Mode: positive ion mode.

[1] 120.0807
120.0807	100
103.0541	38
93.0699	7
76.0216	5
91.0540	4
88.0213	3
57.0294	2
The ion is C8H10N+. May be an in-source fragment. (p = 1.00). tR 5.0 min.
Fragment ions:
  91.0540: C7H7+ (CH3N lost)
  93.0699: C7H9+ (HCN lost)
  103.0541: C8H7+ (NH3 lost)
  120.0807: C8H10N+ (precursor)

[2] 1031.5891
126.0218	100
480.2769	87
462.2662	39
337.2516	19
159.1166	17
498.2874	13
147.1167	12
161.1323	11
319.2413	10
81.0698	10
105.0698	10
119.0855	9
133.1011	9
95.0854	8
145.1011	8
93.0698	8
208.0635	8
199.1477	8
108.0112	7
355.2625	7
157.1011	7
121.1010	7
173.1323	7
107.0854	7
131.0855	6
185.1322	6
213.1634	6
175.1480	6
The ion is C52H91N2O14S2+. Likely class: Steroids and steroid derivatives. (p = 1.00). tR 5.1 min.
Chance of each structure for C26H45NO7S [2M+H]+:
  taurohyocholic acid, CC(CCC(=O)NCCS(=O)(=O)O)C1CCC2C3C(O)C(O)C4CC(O)CCC4(C)C3CCC12C, p=0.30
  other, p=0.70
Fragment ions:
  81.0698: C6H9+
  93.0698: C7H9+
  95.0854: C7H11+
  105.0698: C8H9+
  107.0854: C8H11+
  108.0112: C2H6NO2S+
  119.0855: C9H11+
  121.1010: C9H13+
  126.0218: C2H8NO3S+
  131.0855: C10H11+
  133.1011: C10H13+
  145.1011: C11H13+
  147.1167: C11H15+
  157.1011: C12H13+
  159.1166: C12H15+
  161.1323: C12H17+
  173.1323: C13H17+
  175.1480: C13H19+
  185.1322: C14H17+
  199.1477: C15H19+
  208.0635: C7H14NO4S+
  213.1634: C16H21+
  355.2625: C24H35O2+
  462.2662: C26H40NO4S+
  480.2769: C26H42NO5S+
  498.2874: C26H44NO6S+

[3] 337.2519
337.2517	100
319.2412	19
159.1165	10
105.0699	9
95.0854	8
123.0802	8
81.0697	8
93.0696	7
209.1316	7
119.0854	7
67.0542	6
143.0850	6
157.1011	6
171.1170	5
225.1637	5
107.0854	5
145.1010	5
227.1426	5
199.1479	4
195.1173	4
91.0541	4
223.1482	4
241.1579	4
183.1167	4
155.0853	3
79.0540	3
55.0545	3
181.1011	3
Tentative composition C24H33O+. (p = 0.80). tR 5.1 min.
Fragment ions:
  55.0545: C4H7+
  67.0542: C5H7+
  79.0540: C6H7+
  81.0697: C6H9+
  91.0541: C7H7+
  93.0696: C7H9+
  95.0854: C7H11+
  105.0699: C8H9+
  107.0854: C8H11+
  119.0854: C9H11+
  123.0802: C8H11O+
  143.0850: C11H11+ (C13H22O lost)
  145.1010: C11H13+ (C13H20O lost)
  155.0853: C12H11+ (C12H22O lost)
  157.1011: C12H13+ (C12H20O lost)
  159.1165: C12H15+ (C12H18O lost)
  171.1170: C13H15+ (C11H18O lost)
  181.1011: C14H13+ (C10H20O lost)
  183.1167: C14H15+ (C10H18O lost)
  195.1173: C15H15+ (C9H18O lost)
  199.1479: C15H19+ (C9H14O lost)
  209.1316: C16H17+ (C8H16O lost)
  223.1482: C17H19+ (C7H14O lost)
  225.1637: C17H21+ (C7H12O lost)
  227.1426: C16H19O+ (C8H14 lost)
  241.1579: C17H21O+ (C7H12 lost)
  319.2412: C24H31+ (H2O lost)
  337.2517: C24H33O+ (precursor)

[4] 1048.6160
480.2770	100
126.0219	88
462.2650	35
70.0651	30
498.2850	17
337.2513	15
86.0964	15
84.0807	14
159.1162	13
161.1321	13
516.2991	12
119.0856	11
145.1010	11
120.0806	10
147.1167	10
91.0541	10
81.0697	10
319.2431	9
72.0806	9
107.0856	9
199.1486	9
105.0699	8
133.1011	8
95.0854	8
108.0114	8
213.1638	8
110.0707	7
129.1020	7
The ion is C52H94N3O14S2+. Another ion of the same compound would help confirm this. (p = 0.98). tR 5.0 min.
Fragment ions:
  70.0651: C4H8N+
  72.0806: C4H10N+
  81.0697: C6H9+
  84.0807: C5H10N+
  86.0964: C5H12N+
  91.0541: C7H7+
  95.0854: C7H11+
  105.0699: C8H9+
  107.0856: C8H11+
  108.0114: C2H6NO2S+
  110.0707: C5H8N3+
  119.0856: C9H11+
  120.0806: C8H10N+
  126.0219: C2H8NO3S+
  129.1020: C6H13N2O+
  133.1011: C10H13+
  145.1010: C11H13+
  147.1167: C11H15+
  159.1162: C12H15+
  161.1321: C12H17+
  199.1486: C15H19+
  213.1638: C16H21+
  462.2650: C17H40N3O11+
  480.2770: C26H42NO5S+

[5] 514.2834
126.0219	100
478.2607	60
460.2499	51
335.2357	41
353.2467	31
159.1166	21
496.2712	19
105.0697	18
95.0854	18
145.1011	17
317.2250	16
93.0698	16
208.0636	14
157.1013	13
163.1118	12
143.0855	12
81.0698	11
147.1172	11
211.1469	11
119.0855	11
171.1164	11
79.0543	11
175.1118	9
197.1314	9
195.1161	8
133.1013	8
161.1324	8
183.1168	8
Likely formula C26H43NO7S ([M+H]+, ion C26H44NO7S+). (p = 0.91). tR 5.0 min.
Chance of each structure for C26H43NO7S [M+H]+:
  7-oxo-taurodeoxycholate, CC(CCC(=O)NCCS(=O)(=O)O)C1CCC2C3C(=O)CC4CC(O)CCC4(C)C3CC(O)C12C, p=0.07
  CC(CCC(=O)NCCS(=O)(=O)O)C1CCC2C3C(=O)C(O)C4CC(O)CCC4(C)C3CCC12C (in silico), p=0.06
  other, p=0.87
Fragment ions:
  79.0543: C6H7+
  81.0698: C6H9+
  93.0698: C7H9+
  95.0854: C7H11+
  105.0697: C8H9+
  119.0855: C9H11+
  126.0219: C2H8NO3S+
  133.1013: C10H13+
  143.0855: C11H11+
  145.1011: C11H13+
  147.1172: C11H15+
  157.1013: C12H13+
  159.1166: C12H15+
  161.1324: C12H17+
  163.1118: C11H15O+
  171.1164: C13H15+
  175.1118: C12H15O+
  183.1168: C14H15+
  195.1161: C15H15+
  197.1314: C15H17+
  208.0636: C7H14NO4S+
  317.2250: C24H29+ (C2H15NO7S lost)
  335.2357: C24H31O+ (C2H13NO6S lost)
  353.2467: C24H33O2+ (C2H11NO5S lost)
  460.2499: C26H38NO4S+ (3 H2O lost)
  478.2607: C26H40NO5S+ (2 H2O lost)
  496.2712: C26H42NO6S+ (H2O lost)

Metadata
Species: Mus musculus
Acquired on: Q Exactive
Extract: 70% methanol
Material: gallbladder
Dataset: BAAT knockout mouse metabolome
Tags: Mouse, bile acid, BAAT
